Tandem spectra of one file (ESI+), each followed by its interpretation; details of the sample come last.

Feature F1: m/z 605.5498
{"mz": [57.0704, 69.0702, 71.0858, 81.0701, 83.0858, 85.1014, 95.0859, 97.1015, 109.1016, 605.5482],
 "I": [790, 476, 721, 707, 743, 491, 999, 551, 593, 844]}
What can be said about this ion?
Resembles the [M+H-H2O]+ spectrum of DG 34:1 (m/z 577.5190); the precursor differs by +C2H4. (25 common, 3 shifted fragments) That gives C39H73O4+. Most simply C2H4 more (chain two carbons longer, or two methyls), position undetermined. The scaffold is a hypothesis. Retention time: 21.3 min. CE 27.5.
Assigned peaks: 605.5482 C39H73O4+ precursor; 109.1016 C8H13+; 97.1015 C7H13+; 95.0859 C7H11+; 85.1014 C6H13+; 83.0858 C6H11+; 81.0701 C6H9+; 71.0858 C5H11+; 69.0702 C5H9+; 57.0704 C4H9+

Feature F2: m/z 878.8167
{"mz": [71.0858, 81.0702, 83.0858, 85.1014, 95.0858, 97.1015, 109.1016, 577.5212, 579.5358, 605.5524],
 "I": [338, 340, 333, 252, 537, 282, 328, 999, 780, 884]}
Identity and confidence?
Lipid: TG 52:1 (C55H104O6, [M+NH4]+). Only the total of carbons and double bonds is known. Retention time: 21.4 min. CE 27.5.
Assigned peaks: 605.5524 C39H73O4+; 579.5358 C37H71O4+; 577.5212 C37H69O4+; 109.1016 C8H13+; 97.1015 C7H13+; 95.0858 C7H11+; 85.1014 C6H13+; 83.0858 C6H11+; 81.0702 C6H9+; 71.0858 C5H11+

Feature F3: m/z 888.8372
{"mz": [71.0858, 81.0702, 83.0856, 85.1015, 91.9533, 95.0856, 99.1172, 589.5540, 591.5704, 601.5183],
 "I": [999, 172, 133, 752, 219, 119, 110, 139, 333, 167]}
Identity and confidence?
Ion formula probably C57H110NO5+. Retention time: 21.6 min. CE 27.5.
Assigned peaks: 591.5704 C39H75O3+; 589.5540 C39H73O3+; 99.1172 C7H15+; 95.0856 C7H11+; 85.1015 C6H13+; 83.0856 C6H11+; 81.0702 C6H9+; 71.0858 C5H11+

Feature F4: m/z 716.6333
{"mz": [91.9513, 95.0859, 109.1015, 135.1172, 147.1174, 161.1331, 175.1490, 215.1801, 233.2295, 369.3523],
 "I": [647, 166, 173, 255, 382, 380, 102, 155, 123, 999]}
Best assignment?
[M+NH4]+ of CE 22:5, C49H78O2 (rule-based lipid annotation). Retention time: 21.5 min. CE 27.5.
Assigned peaks: 369.3523 C27H45+; 215.1801 C16H23+; 175.1490 C13H19+; 161.1331 C12H17+; 147.1174 C11H15+; 135.1172 C10H15+; 109.1015 C8H13+; 95.0859 C7H11+

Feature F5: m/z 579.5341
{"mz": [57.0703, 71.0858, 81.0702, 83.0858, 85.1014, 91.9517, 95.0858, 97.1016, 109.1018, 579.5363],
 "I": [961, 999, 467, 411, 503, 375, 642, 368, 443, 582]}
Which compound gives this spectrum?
Ion formula C37H71O4+; adduct and structure open. Retention time: 21.5 min. CE 27.5.
Assigned peaks: 579.5363 C37H71O4+ precursor; 109.1018 C8H13+; 97.1016 C7H13+; 95.0858 C7H11+; 85.1014 C6H13+; 83.0858 C6H11+; 81.0702 C6H9+; 71.0858 C5H11+; 57.0703 C4H9+

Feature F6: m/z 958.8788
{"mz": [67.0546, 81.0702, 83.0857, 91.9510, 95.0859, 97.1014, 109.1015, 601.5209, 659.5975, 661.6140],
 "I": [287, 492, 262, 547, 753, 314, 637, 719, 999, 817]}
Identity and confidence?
[M+NH4]+ of TG 58:3, C61H112O6 (rule-based lipid annotation). Retention time: 21.8 min. CE 27.5.
Assigned peaks: 661.6140 C43H81O4+; 659.5975 C43H79O4+; 601.5209 C39H69O4+; 109.1015 C8H13+; 97.1014 C7H13+; 95.0859 C7H11+; 83.0857 C6H11+; 81.0702 C6H9+; 67.0546 C5H7+

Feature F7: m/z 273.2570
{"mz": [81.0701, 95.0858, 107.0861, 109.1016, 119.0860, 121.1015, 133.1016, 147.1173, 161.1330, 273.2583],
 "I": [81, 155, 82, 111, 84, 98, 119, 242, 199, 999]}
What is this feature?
Ion formula C20H33+; adduct and structure open. Retention time: 21.9 min. CE 27.5.
Assigned peaks: 273.2583 C20H33+ precursor; 161.1330 C12H17+ loss of C8H16; 147.1173 C11H15+ loss of C9H18; 133.1016 C10H13+ loss of C10H20; 121.1015 C9H13+ loss of C11H20; 119.0860 C9H11+ loss of C11H22; 109.1016 C8H13+ loss of C12H20; 107.0861 C8H11+ loss of C12H22; 95.0858 C7H11+ loss of C13H22; 81.0701 C6H9+ loss of C14H24

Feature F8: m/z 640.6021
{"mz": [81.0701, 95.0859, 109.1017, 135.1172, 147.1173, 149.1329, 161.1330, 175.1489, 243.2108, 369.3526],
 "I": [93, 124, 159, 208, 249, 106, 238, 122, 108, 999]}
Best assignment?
Fragments are those of a cholesteryl ester. Mass fits CE 16:1, C43H74O2, as [M+NH4]+. Retention time: 21.6 min. CE 27.5.
Assigned peaks: 369.3526 C27H45+; 243.2108 C18H27+; 175.1489 C13H19+; 161.1330 C12H17+; 149.1329 C11H17+; 147.1173 C11H15+; 135.1172 C10H15+; 109.1017 C8H13+; 95.0859 C7H11+; 81.0701 C6H9+

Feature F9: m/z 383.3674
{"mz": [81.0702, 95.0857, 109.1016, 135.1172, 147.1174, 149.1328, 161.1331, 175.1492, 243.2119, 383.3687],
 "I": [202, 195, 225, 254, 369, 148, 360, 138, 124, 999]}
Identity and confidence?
Ion formula C28H47+; adduct and structure open. Class: Steroids and steroid derivatives. Retention time: 21.8 min. CE 27.5.
Assigned peaks: 383.3687 C28H47+ precursor; 243.2119 C18H27+ loss of C10H20; 175.1492 C13H19+; 161.1331 C12H17+; 149.1328 C11H17+; 147.1174 C11H15+; 135.1172 C10H15+; 109.1016 C8H13+; 95.0857 C7H11+; 81.0702 C6H9+
Chance of each structure: Campesterol, CC(C)C(C)CCC(C)C1CCC2C3CC=C4CC(O)CCC4(C)C3CCC12C as [M+H-H2O]+ (30%); 6alpha-hydroxycampestanol, CC(C)C(C)CCC(C)C1CCC2C3CC(O)C4CC(O)CCC4(C)C3CCC12C as [M+H-2H2O]+ (4%); other (66%)

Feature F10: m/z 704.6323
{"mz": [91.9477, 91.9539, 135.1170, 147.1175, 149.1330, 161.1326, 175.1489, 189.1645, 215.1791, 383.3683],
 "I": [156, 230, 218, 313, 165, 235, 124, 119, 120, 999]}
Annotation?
Ion C48H82NO2+, likely [M+NH4]+ of C48H78O2; structure open. Class: Steroids and steroid derivatives. Retention time: 21.5 min. CE 27.5.
Assigned peaks: 383.3683 C28H47+; 215.1791 C16H23+; 189.1645 C14H21+; 175.1489 C13H19+; 161.1326 C12H17+; 149.1330 C11H17+; 147.1175 C11H15+; 135.1170 C10H15+
Chance of each structure for C48H78O2 [M+NH4]+: CCCCCC=CCC=CCC=CCCCCCCC(=O)OC1CCC2(C)C(=CCC3C2CCC2(C)C(C(C)C=CC(C)C(C)C)CCC32)C1 (50%); CCC=CCC=CCC=CCC=CCCCCCC(=O)OC1CCC2(C)C(=CCC3C2CCC2(C)C(C(C)CCC(CC)C(C)C)CCC32)C1 (6%); other (44%)

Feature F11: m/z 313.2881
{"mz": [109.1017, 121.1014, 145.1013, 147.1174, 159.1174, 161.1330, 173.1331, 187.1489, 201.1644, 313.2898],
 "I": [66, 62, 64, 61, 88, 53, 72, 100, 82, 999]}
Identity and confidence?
Ion formula C23H37+; adduct and structure open. Retention time: 21.9 min. CE 27.5.
Assigned peaks: 313.2898 C23H37+ precursor; 201.1644 C15H21+ loss of C8H16; 187.1489 C14H19+ loss of C9H18; 173.1331 C13H17+ loss of C10H20; 161.1330 C12H17+ loss of C11H20; 159.1174 C12H15+ loss of C11H22; 147.1174 C11H15+ loss of C12H22; 145.1013 C11H13+ loss of C12H24; 121.1014 C9H13+ loss of C14H24; 109.1017 C8H13+

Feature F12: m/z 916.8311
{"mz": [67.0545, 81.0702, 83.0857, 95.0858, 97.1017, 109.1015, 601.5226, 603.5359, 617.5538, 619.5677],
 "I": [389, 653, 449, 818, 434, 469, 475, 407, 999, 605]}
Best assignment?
[M+NH4]+ of TG 55:3, C58H106O6 (rule-based lipid annotation). Retention time: 21.4 min. CE 27.5.
Assigned peaks: 619.5677 C40H75O4+; 617.5538 C40H73O4+; 603.5359 C39H71O4+; 601.5226 C39H69O4+; 109.1015 C8H13+; 97.1017 C7H13+; 95.0858 C7H11+; 83.0857 C6H11+; 81.0702 C6H9+; 67.0545 C5H7+

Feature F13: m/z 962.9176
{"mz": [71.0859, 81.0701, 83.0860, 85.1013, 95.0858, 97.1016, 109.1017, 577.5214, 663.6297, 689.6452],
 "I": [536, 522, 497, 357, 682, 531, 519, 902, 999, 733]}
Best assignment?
Ion formula probably C61H120NO6+. Retention time: 22.3 min. CE 27.5.
Assigned peaks: 689.6452 C45H85O4+; 663.6297 C43H83O4+; 577.5214 C37H69O4+; 109.1017 C8H13+; 97.1016 C7H13+; 95.0858 C7H11+; 85.1013 C6H13+; 83.0860 C6H11+; 81.0701 C6H9+; 71.0859 C5H11+

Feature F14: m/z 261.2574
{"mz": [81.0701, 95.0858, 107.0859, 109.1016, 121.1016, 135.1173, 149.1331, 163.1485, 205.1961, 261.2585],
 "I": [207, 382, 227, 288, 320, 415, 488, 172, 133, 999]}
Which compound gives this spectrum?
Ion formula C19H33+; adduct and structure open. Class: Unsaturated hydrocarbons. Retention time: 21.5 min. CE 27.5.
Assigned peaks: 261.2585 C19H33+ precursor; 205.1961 C15H25+ loss of C4H8; 163.1485 C12H19+ loss of C7H14; 149.1331 C11H17+ loss of C8H16; 135.1173 C10H15+ loss of C9H18; 121.1016 C9H13+ loss of C10H20; 109.1016 C8H13+ loss of C11H20; 107.0859 C8H11+ loss of C11H22; 95.0858 C7H11+ loss of C12H22; 81.0701 C6H9+ loss of C13H24

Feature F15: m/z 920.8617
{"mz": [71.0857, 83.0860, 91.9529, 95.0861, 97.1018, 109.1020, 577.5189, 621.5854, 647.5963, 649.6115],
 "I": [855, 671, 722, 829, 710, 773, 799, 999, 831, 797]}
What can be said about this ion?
Level 3: TG 55:1 | C58H110O6 | [M+NH4]+. Sum composition; the individual chains are not resolved. Retention time: 21.9 min. CE 27.5.
Assigned peaks: 649.6115 C42H81O4+; 647.5963 C42H79O4+; 621.5854 C40H77O4+; 577.5189 C37H69O4+; 109.1020 C8H13+; 97.1018 C7H13+; 95.0861 C7H11+; 83.0860 C6H11+; 71.0857 C5H11+

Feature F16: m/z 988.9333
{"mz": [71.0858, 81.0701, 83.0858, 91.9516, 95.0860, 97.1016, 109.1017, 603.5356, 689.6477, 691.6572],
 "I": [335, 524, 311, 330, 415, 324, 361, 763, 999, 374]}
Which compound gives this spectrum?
Ion C63H122NO6+, likely [M+NH4]+ of C63H118O6; structure open. Class: Glycerolipids. Retention time: 22.3 min. CE 27.5.
Assigned peaks: 691.6572 C45H87O4+; 689.6477 C45H85O4+; 603.5356 C39H71O4+; 109.1017 C8H13+; 97.1016 C7H13+; 95.0860 C7H11+; 83.0858 C6H11+; 81.0701 C6H9+; 71.0858 C5H11+

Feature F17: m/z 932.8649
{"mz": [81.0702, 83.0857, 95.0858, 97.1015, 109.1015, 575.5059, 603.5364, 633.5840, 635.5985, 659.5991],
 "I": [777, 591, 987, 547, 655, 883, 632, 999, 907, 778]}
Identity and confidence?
Level 3: TG 56:2 | C59H110O6 | [M+NH4]+. Retention time: 21.8 min. CE 27.5.
Assigned peaks: 659.5991 C43H79O4+; 635.5985 C41H79O4+; 633.5840 C41H77O4+; 603.5364 C39H71O4+; 575.5059 C37H67O4+; 109.1015 C8H13+; 97.1015 C7H13+; 95.0858 C7H11+; 83.0857 C6H11+; 81.0702 C6H9+

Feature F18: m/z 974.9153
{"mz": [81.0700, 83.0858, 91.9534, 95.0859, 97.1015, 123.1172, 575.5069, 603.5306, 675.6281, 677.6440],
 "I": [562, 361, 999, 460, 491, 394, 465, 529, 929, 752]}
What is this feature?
Level 3: TG 59:2 | C62H116O6 | [M+NH4]+. Only the total of carbons and double bonds is known. Retention time: 22.1 min. CE 27.5.
Assigned peaks: 677.6440 C44H85O4+; 675.6281 C44H83O4+; 575.5069 C37H67O4+; 123.1172 C9H15+; 97.1015 C7H13+; 95.0859 C7H11+; 83.0858 C6H11+; 81.0700 C6H9+

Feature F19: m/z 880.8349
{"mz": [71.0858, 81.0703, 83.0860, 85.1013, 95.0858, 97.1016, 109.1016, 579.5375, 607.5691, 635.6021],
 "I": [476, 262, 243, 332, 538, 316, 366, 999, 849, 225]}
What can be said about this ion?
Lipid: TG 52:0 (C55H106O6, [M+NH4]+). Retention time: 21.8 min. CE 27.5.
Assigned peaks: 635.6021 C41H79O4+; 607.5691 C39H75O4+; 579.5375 C37H71O4+; 109.1016 C8H13+; 97.1016 C7H13+; 95.0858 C7H11+; 85.1013 C6H13+; 83.0860 C6H11+; 81.0703 C6H9+; 71.0858 C5H11+

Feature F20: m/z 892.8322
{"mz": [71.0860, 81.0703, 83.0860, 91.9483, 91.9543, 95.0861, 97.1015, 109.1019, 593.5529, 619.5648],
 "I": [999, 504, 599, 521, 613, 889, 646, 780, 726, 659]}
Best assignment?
Ion formula C56H110NO6+; adduct and structure open. Class: Glycerolipids. Retention time: 21.7 min. CE 27.5.
Assigned peaks: 619.5648 C40H75O4+; 593.5529 C38H73O4+; 109.1019 C8H13+; 97.1015 C7H13+; 95.0861 C7H11+; 83.0860 C6H11+; 81.0703 C6H9+; 71.0860 C5H11+

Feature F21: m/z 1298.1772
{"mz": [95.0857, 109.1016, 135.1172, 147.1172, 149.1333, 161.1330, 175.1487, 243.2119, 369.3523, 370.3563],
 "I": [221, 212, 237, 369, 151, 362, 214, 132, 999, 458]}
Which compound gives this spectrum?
[2M+H]+ of CE 18:2, C45H76O2. Another ion of the same compound would help confirm this. Retention time: 21.5 min. CE 27.5.
Assigned peaks: 369.3523 C27H45+; 243.2119 C18H27+; 175.1487 C13H19+; 161.1330 C12H17+; 149.1333 C11H17+; 147.1172 C11H15+; 135.1172 C10H15+; 109.1016 C8H13+; 95.0857 C7H11+

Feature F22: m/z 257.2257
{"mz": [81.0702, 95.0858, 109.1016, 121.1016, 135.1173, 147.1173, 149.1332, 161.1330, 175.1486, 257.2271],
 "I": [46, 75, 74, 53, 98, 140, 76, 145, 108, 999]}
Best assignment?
Ion formula C19H29+; adduct and structure open. Retention time: 21.9 min. CE 27.5.
Assigned peaks: 257.2271 C19H29+ precursor; 175.1486 C13H19+ loss of C6H10; 161.1330 C12H17+ loss of C7H12; 149.1332 C11H17+ loss of C8H12; 147.1173 C11H15+ loss of C8H14; 135.1173 C10H15+ loss of C9H14; 121.1016 C9H13+ loss of C10H16; 109.1016 C8H13+ loss of C11H16; 95.0858 C7H11+ loss of C12H18; 81.0702 C6H9+ loss of C13H20
Chance of each structure: Androstane-3,17-diol, CC12CCC3C(CCC4CC(O)CCC43C)C1CCC2O as [M+H-2H2O]+ (8%); CC12CCCC1C1CC=C3CC(O)CCC3(C)C1CC2 as [M+H-H2O]+ (8%); CC12CCCC=C1CCC1C2CCC2(C)C(O)CCC12 as [M+H-H2O]+ (8%); other (76%)

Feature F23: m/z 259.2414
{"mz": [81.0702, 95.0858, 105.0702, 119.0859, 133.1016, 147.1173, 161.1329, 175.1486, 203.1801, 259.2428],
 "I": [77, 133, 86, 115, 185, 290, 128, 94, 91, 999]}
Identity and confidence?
Ion formula C19H31+; adduct and structure open. Retention time: 21.9 min. CE 27.5.
Assigned peaks: 259.2428 C19H31+ precursor; 203.1801 C15H23+ loss of C4H8; 175.1486 C13H19+ loss of C6H12; 161.1329 C12H17+ loss of C7H14; 147.1173 C11H15+ loss of C8H16; 133.1016 C10H13+ loss of C9H18; 119.0859 C9H11+ loss of C10H20; 105.0702 C8H9+ loss of C11H22; 95.0858 C7H11+ loss of C12H20; 81.0702 C6H9+ loss of C13H22

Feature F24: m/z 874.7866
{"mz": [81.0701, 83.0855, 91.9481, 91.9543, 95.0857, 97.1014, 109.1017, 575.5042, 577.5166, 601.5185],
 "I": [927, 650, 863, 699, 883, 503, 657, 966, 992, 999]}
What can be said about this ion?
Ion formula C55H104NO6+; adduct and structure open. Class: Glycerolipids. Retention time: 21.4 min. CE 27.5.
Assigned peaks: 601.5185 C39H69O4+; 577.5166 C37H69O4+; 575.5042 C37H67O4+; 109.1017 C8H13+; 97.1014 C7H13+; 95.0857 C7H11+; 83.0855 C6H11+; 81.0701 C6H9+

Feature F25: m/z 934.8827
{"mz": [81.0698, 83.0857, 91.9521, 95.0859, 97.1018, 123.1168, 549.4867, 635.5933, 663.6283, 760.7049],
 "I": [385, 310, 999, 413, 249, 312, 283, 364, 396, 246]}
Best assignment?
Lipid: TG 56:1 (C59H112O6, [M+NH4]+). Retention time: 22.1 min. CE 27.5.
Assigned peaks: 663.6283 C43H83O4+; 549.4867 C35H65O4+; 123.1168 C9H15+; 97.1018 C7H13+; 95.0859 C7H11+; 83.0857 C6H11+; 81.0698 C6H9+

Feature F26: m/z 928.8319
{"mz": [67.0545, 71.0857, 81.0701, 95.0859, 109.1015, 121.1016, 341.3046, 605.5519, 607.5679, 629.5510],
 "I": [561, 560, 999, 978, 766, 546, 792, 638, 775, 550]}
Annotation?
triacylglycerol; TG 56:4; C59H106O6; [M+NH4]+. Only the total of carbons and double bonds is known. Retention time: 21.4 min. CE 27.5.
Assigned peaks: 629.5510 C41H73O4+; 607.5679 C39H75O4+; 605.5519 C39H73O4+; 341.3046 C21H41O3+; 121.1016 C9H13+; 109.1015 C8H13+; 95.0859 C7H11+; 81.0701 C6H9+; 71.0857 C5H11+; 67.0545 C5H7+

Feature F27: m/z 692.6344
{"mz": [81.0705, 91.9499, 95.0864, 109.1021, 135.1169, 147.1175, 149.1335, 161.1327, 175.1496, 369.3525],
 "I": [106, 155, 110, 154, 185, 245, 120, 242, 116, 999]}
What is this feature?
cholesteryl ester; CE 20:3; C47H78O2; [M+NH4]+. Double-bond position and branching are not determined. Retention time: 21.8 min. CE 27.5.
Assigned peaks: 369.3525 C27H45+; 175.1496 C13H19+; 161.1327 C12H17+; 149.1335 C11H17+; 147.1175 C11H15+; 135.1169 C10H15+; 109.1021 C8H13+; 95.0864 C7H11+; 81.0705 C6H9+

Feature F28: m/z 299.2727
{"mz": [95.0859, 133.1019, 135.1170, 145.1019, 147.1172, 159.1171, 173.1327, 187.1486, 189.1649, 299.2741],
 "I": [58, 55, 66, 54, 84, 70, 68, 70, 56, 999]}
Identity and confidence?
Ion formula C22H35+; adduct and structure open. Retention time: 21.5 min. CE 27.5.
Assigned peaks: 299.2741 C22H35+ precursor; 189.1649 C14H21+ loss of C8H14; 187.1486 C14H19+ loss of C8H16; 173.1327 C13H17+ loss of C9H18; 159.1171 C12H15+ loss of C10H20; 147.1172 C11H15+ loss of C11H20; 145.1019 C11H13+ loss of C11H22; 135.1170 C10H15+ loss of C12H20; 133.1019 C10H13+ loss of C12H22; 95.0859 C7H11+

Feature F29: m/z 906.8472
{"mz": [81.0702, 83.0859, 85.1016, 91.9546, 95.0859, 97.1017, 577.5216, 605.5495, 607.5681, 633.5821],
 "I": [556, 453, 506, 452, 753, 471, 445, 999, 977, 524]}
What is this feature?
Ion formula C57H112NO6+; adduct and structure open. Class: Glycerolipids. Retention time: 21.9 min. CE 27.5.
Assigned peaks: 633.5821 C41H77O4+; 607.5681 C39H75O4+; 605.5495 C39H73O4+; 577.5216 C37H69O4+; 97.1017 C7H13+; 95.0859 C7H11+; 85.1016 C6H13+; 83.0859 C6H11+; 81.0702 C6H9+

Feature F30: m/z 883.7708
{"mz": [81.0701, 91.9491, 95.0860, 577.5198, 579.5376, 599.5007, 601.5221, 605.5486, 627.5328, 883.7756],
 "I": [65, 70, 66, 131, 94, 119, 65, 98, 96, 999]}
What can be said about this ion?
Ion C55H104NaO6+, likely [M+Na]+ of C55H104O6; structure open. Class: Glycerolipids. Retention time: 21.5 min. CE 27.5.
Assigned peaks: 883.7756 C55H104NaO6+ precursor; 627.5328 C39H72NaO4+; 599.5007 C37H68NaO4+; 95.0860 C7H11+; 81.0701 C6H9+

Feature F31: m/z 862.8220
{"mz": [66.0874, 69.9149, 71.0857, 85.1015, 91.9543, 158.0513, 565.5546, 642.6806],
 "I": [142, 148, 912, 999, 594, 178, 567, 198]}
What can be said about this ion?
Ion formula probably C55H108NO5+. Retention time: 21.7 min. CE 27.5.
Assigned peaks: 565.5546 C37H73O3+; 85.1015 C6H13+; 71.0857 C5H11+

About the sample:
Instrument: Thermo Q Exactive Orbitrap
Run type: pooled QC
Run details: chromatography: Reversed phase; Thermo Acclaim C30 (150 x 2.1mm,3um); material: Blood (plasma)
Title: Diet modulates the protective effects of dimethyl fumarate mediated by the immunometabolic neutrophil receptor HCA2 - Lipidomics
